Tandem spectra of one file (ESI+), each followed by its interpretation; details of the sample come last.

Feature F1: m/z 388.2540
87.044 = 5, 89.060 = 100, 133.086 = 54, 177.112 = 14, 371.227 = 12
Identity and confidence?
[M+NH4]+ of C16H34O9: Octaethylene glycol, OCCOCCOCCOCCOCCOCCOCCOCCO. Likely class: Organooxygen compounds. Confidence 0.91. tR 2.3 min.
Chance of each structure for C16H34O9 [M+NH4]+: Octaethylene glycol, OCCOCCOCCOCCOCCOCCOCCOCCO, p=0.91 | other, p=0.09
Assigned peaks: m/z 371.227 C16H35O9+ | m/z 177.112 C8H17O4+ | m/z 89.060 C4H9O2+ | m/z 87.044 C4H7O2+

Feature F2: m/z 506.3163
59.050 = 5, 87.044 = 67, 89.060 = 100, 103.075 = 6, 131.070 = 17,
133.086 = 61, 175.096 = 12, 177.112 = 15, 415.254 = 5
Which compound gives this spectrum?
C21H48NO12+; most likely C21H44O12 as [M+NH4]+. No structure assigned. Likely class: Organooxygen compounds. Confidence 0.96. tR 2.8 min.
Assigned peaks: m/z 415.254 C18H39O10+ | m/z 177.112 C8H17O4+ | m/z 175.096 C8H15O4+ | m/z 131.070 C6H11O3+ | m/z 103.075 C5H11O2+ | m/z 89.060 C4H9O2+ | m/z 87.044 C4H7O2+ | m/z 59.050 C3H7O+

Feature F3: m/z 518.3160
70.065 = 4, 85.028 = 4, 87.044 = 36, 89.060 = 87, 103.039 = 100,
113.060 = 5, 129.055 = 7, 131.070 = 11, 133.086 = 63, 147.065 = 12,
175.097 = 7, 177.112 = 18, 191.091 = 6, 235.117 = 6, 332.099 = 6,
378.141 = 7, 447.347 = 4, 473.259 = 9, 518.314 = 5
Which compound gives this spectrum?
C22H48NO12+; most likely C22H44O12 as [M+NH4]+. No structure assigned. Likely class: Carboxylic acids and derivatives. Confidence 0.92. tR 2.8 min.
Chance of each structure for C22H44O12 [M+NH4]+: CCOC(=O)COCCOCCOCCOCCOCCOCCOCCOCCOCCO (in silico), p=0.20 | COC(=O)CCOCCOCCOCCOCCOCCOCCOCCOCCOCCO, p=0.03 | other, p=0.77
Assigned peaks: m/z 518.314 precursor | m/z 473.259 C20H41O12+ | m/z 235.117 C10H19O6+ | m/z 191.091 C8H15O5+ | m/z 177.112 C8H17O4+ | m/z 175.097 C8H15O4+ | m/z 147.065 C6H11O4+ | m/z 131.070 C6H11O3+ | m/z 129.055 C6H9O3+ | m/z 113.060 C6H9O2+ | m/z 103.039 C4H7O3+ | m/z 89.060 C4H9O2+ | m/z 87.044 C4H7O2+ | m/z 85.028 C4H5O2+

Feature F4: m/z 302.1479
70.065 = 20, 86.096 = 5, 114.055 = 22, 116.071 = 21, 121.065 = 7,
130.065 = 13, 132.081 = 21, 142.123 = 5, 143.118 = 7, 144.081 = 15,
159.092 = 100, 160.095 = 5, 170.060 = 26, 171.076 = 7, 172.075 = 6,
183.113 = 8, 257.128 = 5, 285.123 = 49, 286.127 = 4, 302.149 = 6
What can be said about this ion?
Level 3: C16H19N3O3 | [M+H]+ | trp-pro or isomer | N1(C(=O)C(N)Cc2c[nH]c3ccccc23)CCCC1C(=O)O. Belongs to Organic acids and derivatives / Carboxylic acids and derivatives. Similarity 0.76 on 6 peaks. tR 2.6 min.
Assigned peaks: m/z 302.149 precursor | m/z 285.123 C16H17N2O3+ | m/z 257.128 C15H17N2O2+ | m/z 170.060 C11H8NO+ | m/z 159.092 C10H11N2+ | m/z 144.081 C10H10N+ | m/z 132.081 C9H10N+

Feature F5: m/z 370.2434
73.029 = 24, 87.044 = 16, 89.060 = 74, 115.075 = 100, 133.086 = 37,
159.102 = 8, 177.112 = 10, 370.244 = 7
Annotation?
C16H36NO8+; most likely C16H32O8 as [M+NH4]+. No structure assigned. Confidence 0.99. tR 2.8 min.
Assigned peaks: m/z 370.244 precursor | m/z 177.112 C8H17O4+ | m/z 159.102 C8H15O3+ | m/z 115.075 C6H11O2+ | m/z 89.060 C4H9O2+ | m/z 87.044 C4H7O2+ | m/z 73.029 C3H5O2+

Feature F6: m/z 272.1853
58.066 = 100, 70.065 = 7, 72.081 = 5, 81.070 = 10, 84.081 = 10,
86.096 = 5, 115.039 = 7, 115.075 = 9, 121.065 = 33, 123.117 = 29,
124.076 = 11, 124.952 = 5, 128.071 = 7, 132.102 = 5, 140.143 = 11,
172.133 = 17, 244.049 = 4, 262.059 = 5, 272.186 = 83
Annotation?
C14H26NO4+; most likely C14H25NO4 as [M+H]+. No structure assigned. Confidence 0.92. tR 2.3 min.
Chance of each structure for C14H25NO4 [M+H]+: CC1(C)CC(OC(=O)CCCC(=O)O)CC(C)(C)N1, p=0.45 | COC(=O)CCC(=O)OC1CC(C)(C)NC(C)(C)C1, p=0.22 | CC(CC(=O)OC1CC(C)(C)NC(C)(C)C1)C(=O)O, p=0.06 | other, p=0.27
Assigned peaks: m/z 272.186 precursor | m/z 172.133 C9H18NO2+ | m/z 140.143 C9H18N+ | m/z 132.102 C6H14NO2+ | m/z 128.071 C6H10NO2+ | m/z 124.076 C7H10NO+ | m/z 123.117 C9H15+ | m/z 121.065 C8H9O+ | m/z 115.075 C6H11O2+ | m/z 115.039 C5H7O3+ | m/z 86.096 C5H12N+ | m/z 84.081 C5H10N+ | m/z 81.070 C6H9+ | m/z 72.081 C4H10N+ | m/z 70.065 C4H8N+ | m/z 58.066 C3H8N+

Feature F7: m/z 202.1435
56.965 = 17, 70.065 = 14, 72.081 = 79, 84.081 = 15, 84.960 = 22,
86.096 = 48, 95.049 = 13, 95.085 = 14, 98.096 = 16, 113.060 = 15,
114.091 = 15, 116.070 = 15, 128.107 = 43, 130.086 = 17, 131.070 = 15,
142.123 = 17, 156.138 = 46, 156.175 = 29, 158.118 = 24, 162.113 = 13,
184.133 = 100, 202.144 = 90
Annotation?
C10H20NO3+; most likely C10H19NO3 as [M+H]+. No structure assigned. Confidence 0.91. tR 2.3 min.
Assigned peaks: m/z 202.144 precursor | m/z 184.133 C10H18NO2+ | m/z 162.113 C7H16NO3+ | m/z 158.118 C8H16NO2+ | m/z 156.138 C9H18NO+ | m/z 142.123 C8H16NO+ | m/z 131.070 C6H11O3+ | m/z 130.086 C6H12NO2+ | m/z 128.107 C7H14NO+ | m/z 116.070 C5H10NO2+ | m/z 114.091 C6H12NO+ | m/z 113.060 C6H9O2+ | m/z 98.096 C6H12N+ | m/z 95.085 C7H11+ | m/z 95.049 C6H7O+ | m/z 86.096 C5H12N+ | m/z 84.081 C5H10N+ | m/z 72.081 C4H10N+ | m/z 70.065 C4H8N+

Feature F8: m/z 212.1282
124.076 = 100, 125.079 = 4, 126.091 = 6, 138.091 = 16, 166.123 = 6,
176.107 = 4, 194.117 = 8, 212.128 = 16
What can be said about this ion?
Composition C11H18NO3+; not identified further. Confidence 1.00. tR 2.5 min.
Assigned peaks: m/z 212.128 precursor | m/z 194.117 C11H16NO2+ | m/z 176.107 C11H14NO+ | m/z 166.123 C10H16NO+ | m/z 138.091 C8H12NO+ | m/z 126.091 C7H12NO+ | m/z 124.076 C7H10NO+

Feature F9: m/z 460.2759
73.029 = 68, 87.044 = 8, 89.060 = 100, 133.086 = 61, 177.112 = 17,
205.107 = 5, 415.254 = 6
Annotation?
C19H42NO11+; most likely C19H38O11 as [M+NH4]+. No structure assigned. Likely class: Carboxylic acids and derivatives. Confidence 0.96. tR 2.9 min.
Chance of each structure for C19H38O11 [M+NH4]+: O=COCCOCCOCCOCCOCCOCCOCCOCCOCCO (in silico), p=0.21 | other, p=0.79
Assigned peaks: m/z 415.254 C18H39O10+ | m/z 205.107 C9H17O5+ | m/z 177.112 C8H17O4+ | m/z 89.060 C4H9O2+ | m/z 87.044 C4H7O2+ | m/z 73.029 C3H5O2+

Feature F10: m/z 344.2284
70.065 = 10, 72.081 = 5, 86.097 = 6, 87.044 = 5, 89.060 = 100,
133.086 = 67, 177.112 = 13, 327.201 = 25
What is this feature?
[M+NH4]+ of C14H30O8: heptaethylene glycol, OCCOCCOCCOCCOCCOCCOCCO. Likely class: Organooxygen compounds. Confidence 0.94. tR 2.5 min.
Chance of each structure for C14H30O8 [M+NH4]+: heptaethylene glycol, OCCOCCOCCOCCOCCOCCOCCO, p=0.94 | other, p=0.06
Assigned peaks: m/z 327.201 C14H31O8+ | m/z 177.112 C8H17O4+ | m/z 89.060 C4H9O2+ | m/z 87.044 C4H7O2+

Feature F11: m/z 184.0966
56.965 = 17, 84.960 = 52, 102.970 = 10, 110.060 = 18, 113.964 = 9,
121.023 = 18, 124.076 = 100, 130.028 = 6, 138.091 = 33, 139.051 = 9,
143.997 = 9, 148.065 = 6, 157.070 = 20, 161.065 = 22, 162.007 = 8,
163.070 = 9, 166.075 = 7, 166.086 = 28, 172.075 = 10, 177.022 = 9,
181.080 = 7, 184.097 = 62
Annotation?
Composition C9H14NO3+; not identified further. Confidence 1.00. tR 2.3 min.
Assigned peaks: m/z 184.097 precursor | m/z 166.086 C9H12NO2+ | m/z 138.091 C8H12NO+ | m/z 124.076 C7H10NO+ | m/z 110.060 C6H8NO+

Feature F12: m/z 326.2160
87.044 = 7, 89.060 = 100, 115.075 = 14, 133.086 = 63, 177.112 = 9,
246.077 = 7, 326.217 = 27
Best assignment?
C14H32NO7+; most likely C14H28O7 as [M+NH4]+. No structure assigned. Confidence 0.93. tR 2.6 min.
Chance of each structure: 21-Crown-7, C1COCCOCCOCCOCCOCCOCCO1 as [M+NH4]+, p=0.45 | C=COCCOCCOCCOCCOCCOCCO as [M+NH4]+, p=0.12 | 2-methyl-1,3,6,9,12,15,18-heptaoxacycloicosane, CC1OCCOCCOCCOCCOCCOCCO1 as [M+NH4]+, p=0.07 | NCCOCCOCCOCCOCCOCCOCCO as [M+H]+, p=0.03 | other, p=0.33
Assigned peaks: m/z 326.217 precursor | m/z 177.112 C8H17O4+ | m/z 115.075 C6H11O2+ | m/z 89.060 C4H9O2+ | m/z 87.044 C4H7O2+

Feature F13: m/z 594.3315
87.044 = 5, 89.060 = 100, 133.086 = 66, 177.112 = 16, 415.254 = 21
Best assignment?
C24H52NO15+; most likely C24H48O15 as [M+NH4]+. No structure assigned. Likely class: Organooxygen compounds. Confidence 0.99. tR 2.5 min.
Chance of each structure for C24H48O15 [M+NH4]+: OCCOCCOCCOCCOCCOCCOCCOCCOCCOC1OC(CO)C(O)C(O)C1O (in silico), p=0.21 | other, p=0.79
Assigned peaks: m/z 415.254 C18H39O10+ | m/z 177.112 C8H17O4+ | m/z 89.060 C4H9O2+ | m/z 87.044 C4H7O2+

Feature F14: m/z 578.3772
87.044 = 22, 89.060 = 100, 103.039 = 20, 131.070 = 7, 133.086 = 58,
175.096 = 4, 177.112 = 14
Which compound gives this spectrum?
C25H56NO13+; most likely C25H52O13 as [M+NH4]+. No structure assigned. Likely class: Organooxygen compounds. Confidence 0.99. tR 2.9 min.
Chance of each structure for C25H52O13 [M+NH4]+: COCCOCCOCCOCCOCCOCCOCCOCCOCCOCCOCCOCCO, p=0.49 | CC(O)COCCOCCOCCOCCOCCOCCOCCOCCOCCOCCOCCO, p=0.03 | other, p=0.48
Assigned peaks: m/z 177.112 C8H17O4+ | m/z 175.096 C8H15O4+ | m/z 131.070 C6H11O3+ | m/z 103.039 C4H7O3+ | m/z 89.060 C4H9O2+ | m/z 87.044 C4H7O2+

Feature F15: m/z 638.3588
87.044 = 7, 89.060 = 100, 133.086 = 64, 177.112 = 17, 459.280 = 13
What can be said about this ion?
C26H56NO16+; most likely C26H52O16 as [M+NH4]+. No structure assigned. Likely class: Organooxygen compounds. Confidence 0.97. tR 2.6 min.
Chance of each structure for C26H52O16 [M+NH4]+: OCCOCCOCCOCCOCCOCCOCCOCCOCCOCCOC1OC(CO)C(O)C(O)C1O (in silico), p=0.18 | OCCOCCOCCOCCOCCOCCOCCOCCOCCOCCOCC1OC(O)C(O)C(O)C1O, p=0.04 | other, p=0.78
Assigned peaks: m/z 459.280 C20H43O11+ | m/z 177.112 C8H17O4+ | m/z 89.060 C4H9O2+ | m/z 87.044 C4H7O2+

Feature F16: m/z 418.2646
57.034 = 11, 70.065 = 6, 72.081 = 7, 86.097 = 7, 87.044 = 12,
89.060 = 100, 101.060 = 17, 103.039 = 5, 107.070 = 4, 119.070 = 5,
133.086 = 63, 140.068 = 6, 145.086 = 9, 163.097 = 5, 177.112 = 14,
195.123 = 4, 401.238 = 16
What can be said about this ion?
C17H40NO10+; most likely C17H36O10 as [M+NH4]+. No structure assigned. Likely class: Glycerolipids. Confidence 0.97. tR 2.3 min.
Chance of each structure for C17H36O10 [M+NH4]+: OCCOCCOCCOCCOCCOCC(O)COCCOCCO (in silico), p=0.08 | OCCOCCOCCOCCOCC(O)COCCOCCOCCO (in silico), p=0.07 | other, p=0.85
Assigned peaks: m/z 401.238 C17H37O10+ | m/z 195.123 C8H19O5+ | m/z 177.112 C8H17O4+ | m/z 163.097 C7H15O4+ | m/z 145.086 C7H13O3+ | m/z 119.070 C5H11O3+ | m/z 107.070 C4H11O3+ | m/z 103.039 C4H7O3+ | m/z 101.060 C5H9O2+ | m/z 89.060 C4H9O2+ | m/z 87.044 C4H7O2+ | m/z 57.034 C3H5O+

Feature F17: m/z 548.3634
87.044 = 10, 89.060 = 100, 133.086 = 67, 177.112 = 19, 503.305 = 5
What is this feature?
C24H54NO12+; most likely C24H50O12 as [M+NH4]+. No structure assigned. Likely class: Organooxygen compounds. Confidence 0.95. tR 2.8 min.
Chance of each structure for C24H50O12 [M+NH4]+: CCOCCOCCOCCOCCOCCOCCOCCOCCOCCOCCOCCO (in silico), p=0.13 | other, p=0.87
Assigned peaks: m/z 503.305 C22H47O12+ | m/z 177.112 C8H17O4+ | m/z 89.060 C4H9O2+ | m/z 87.044 C4H7O2+

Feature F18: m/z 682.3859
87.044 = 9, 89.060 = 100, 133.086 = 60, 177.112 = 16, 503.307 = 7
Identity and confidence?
C28H60NO17+; most likely C28H56O17 as [M+NH4]+. No structure assigned. Likely class: Organooxygen compounds. Confidence 0.94. tR 2.7 min.
Chance of each structure for C28H56O17 [M+NH4]+: OCCOCCOCCOCCOCCOCCOCCOCCOCCOCCOCCOC1OC(CO)C(O)C(O)C1O (in silico), p=0.16 | other, p=0.84
Assigned peaks: m/z 503.307 C22H47O12+ | m/z 177.112 C8H17O4+ | m/z 89.060 C4H9O2+ | m/z 87.044 C4H7O2+

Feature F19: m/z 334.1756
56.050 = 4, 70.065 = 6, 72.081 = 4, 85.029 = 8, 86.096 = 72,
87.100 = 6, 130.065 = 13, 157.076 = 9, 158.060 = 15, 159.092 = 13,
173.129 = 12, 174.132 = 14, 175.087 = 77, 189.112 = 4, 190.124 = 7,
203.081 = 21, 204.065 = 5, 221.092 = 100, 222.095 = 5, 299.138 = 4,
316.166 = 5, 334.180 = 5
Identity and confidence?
C17H24N3O4+; most likely C17H23N3O4 as [M+H]+. No structure assigned. Confidence 0.94. tR 2.8 min.
Chance of each structure for C17H23N3O4 [M+H]+: CC(C)CC(N)C(=O)NC(CC1C(=O)Nc2ccccc21)C(=O)O (in silico), p=0.11 | other, p=0.89
Assigned peaks: m/z 316.166 C17H22N3O3+ | m/z 299.138 C17H19N2O3+ | m/z 221.092 C11H13N2O3+ | m/z 204.065 C11H10NO3+ | m/z 203.081 C11H11N2O2+ | m/z 189.112 C9H17O4+ | m/z 175.087 C10H11N2O+ | m/z 173.129 C8H17N2O2+ | m/z 159.092 C10H11N2+ | m/z 158.060 C10H8NO+ | m/z 157.076 C10H9N2+ | m/z 130.065 C9H8N+ | m/z 86.096 C5H12N+ | m/z 85.029 C4H5O2+ | m/z 72.081 C4H10N+ | m/z 70.065 C4H8N+ | m/z 56.050 C3H6N+

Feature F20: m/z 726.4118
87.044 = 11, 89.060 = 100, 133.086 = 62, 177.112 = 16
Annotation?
C30H64NO18+; most likely C30H60O18 as [M+NH4]+. No structure assigned. Likely class: Organooxygen compounds. Confidence 0.91. tR 2.8 min.
Chance of each structure for C30H60O18 [M+NH4]+: OCCOCCOCCOCCOCCOCCOCCOCCOCCOCCOCCOCCOC1OC(CO)C(O)C(O)C1O (in silico), p=0.18 | other, p=0.82
Assigned peaks: m/z 177.112 C8H17O4+ | m/z 89.060 C4H9O2+ | m/z 87.044 C4H7O2+

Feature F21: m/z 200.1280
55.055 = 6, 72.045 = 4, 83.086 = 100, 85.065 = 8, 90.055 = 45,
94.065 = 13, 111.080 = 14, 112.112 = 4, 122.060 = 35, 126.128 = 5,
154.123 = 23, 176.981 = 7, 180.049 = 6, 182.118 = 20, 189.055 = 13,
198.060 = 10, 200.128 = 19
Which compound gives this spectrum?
C10H18NO3+; most likely C10H17NO3 as [M+H]+. No structure assigned. Likely class: Carboxylic acids and derivatives. Confidence 0.82. tR 2.6 min.
Chance of each structure for C10H17NO3 [M+H]+: 2-(cyclohexanecarbonylamino)propanoic acid, CC(NC(=O)C1CCCCC1)C(=O)O, p=0.18 | CCCC=CCC(=O)NC(C)C(=O)O (in silico), p=0.03 | other, p=0.79
Assigned peaks: m/z 200.128 precursor | m/z 182.118 C10H16NO2+ | m/z 154.123 C9H16NO+ | m/z 126.128 C8H16N+ | m/z 122.060 C7H8NO+ | m/z 112.112 C7H14N+ | m/z 111.080 C7H11O+ | m/z 94.065 C6H8N+ | m/z 90.055 C3H8NO2+ | m/z 85.065 C5H9O+ | m/z 83.086 C6H11+ | m/z 72.045 C3H6NO+ | m/z 55.055 C4H7+

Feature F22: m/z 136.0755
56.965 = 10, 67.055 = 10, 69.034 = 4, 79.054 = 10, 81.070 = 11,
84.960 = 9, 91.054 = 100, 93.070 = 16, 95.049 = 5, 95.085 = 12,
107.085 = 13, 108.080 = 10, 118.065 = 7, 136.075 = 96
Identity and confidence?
Composition C8H10NO+; not identified further. Confidence 1.00. tR 2.8 min.
Assigned peaks: m/z 136.075 precursor | m/z 118.065 C8H8N+ | m/z 108.080 C7H10N+ | m/z 95.049 C6H7O+ | m/z 93.070 C7H9+ | m/z 91.054 C7H7+ | m/z 81.070 C6H9+ | m/z 79.054 C6H7+ | m/z 69.034 C4H5O+ | m/z 67.055 C5H7+

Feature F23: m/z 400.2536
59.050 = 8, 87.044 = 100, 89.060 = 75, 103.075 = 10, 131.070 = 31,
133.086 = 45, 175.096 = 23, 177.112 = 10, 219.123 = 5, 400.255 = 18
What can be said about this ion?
C17H38NO9+; most likely C17H34O9 as [M+NH4]+. No structure assigned. Confidence 0.99. tR 2.9 min.
Chance of each structure for C17H34O9 [M+NH4]+: COCCOCCOCCOCCOCCOCCOCCC(=O)OC, p=0.30 | other, p=0.70
Assigned peaks: m/z 400.255 precursor | m/z 219.123 C10H19O5+ | m/z 177.112 C8H17O4+ | m/z 175.096 C8H15O4+ | m/z 131.070 C6H11O3+ | m/z 103.075 C5H11O2+ | m/z 89.060 C4H9O2+ | m/z 87.044 C4H7O2+ | m/z 59.050 C3H7O+

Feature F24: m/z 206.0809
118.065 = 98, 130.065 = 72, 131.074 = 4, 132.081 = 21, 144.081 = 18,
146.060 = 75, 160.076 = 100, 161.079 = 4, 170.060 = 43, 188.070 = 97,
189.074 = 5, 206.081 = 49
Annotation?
Putatively Indolelactic acid (C11H11NO3, [M+H]+): C(=O)(O)C(O)Cc1c[nH]c2ccccc12. Compound class: Indoles and derivatives. tR 2.7 min.
Assigned peaks: m/z 206.081 precursor | m/z 188.070 C11H10NO2+ | m/z 170.060 C11H8NO+ | m/z 160.076 C10H10NO+ | m/z 146.060 C9H8NO+ | m/z 144.081 C10H10N+ | m/z 132.081 C9H10N+ | m/z 130.065 C9H8N+ indolylmethyl (quinolinium) | m/z 118.065 C8H8N+

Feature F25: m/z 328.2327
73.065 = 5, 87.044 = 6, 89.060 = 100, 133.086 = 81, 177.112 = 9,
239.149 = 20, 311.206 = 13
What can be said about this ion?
C14H34NO7+; most likely C14H30O7 as [M+NH4]+. No structure assigned. Likely class: Organooxygen compounds. Confidence 0.93. tR 2.7 min.
Chance of each structure for C14H30O7 [M+NH4]+: CCOCCOCCOCCOCCOCCOCCO, p=0.48 | CCC(O)COCCOCCOCCOCCOCCO, p=0.03 | other, p=0.49
Assigned peaks: m/z 311.206 C14H31O7+ | m/z 239.149 C10H23O6+ | m/z 177.112 C8H17O4+ | m/z 89.060 C4H9O2+ | m/z 87.044 C4H7O2+ | m/z 73.065 C4H9O+

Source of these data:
Organism: Homo sapiens
Instrument: Q Exactive
Study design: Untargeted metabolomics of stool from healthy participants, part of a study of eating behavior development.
Clinical group: healthy
Extract: ethanol-water (9:1)
Material: stool
Method: C18 RP-UHPLC, Q Exactive, positive mode
Dataset: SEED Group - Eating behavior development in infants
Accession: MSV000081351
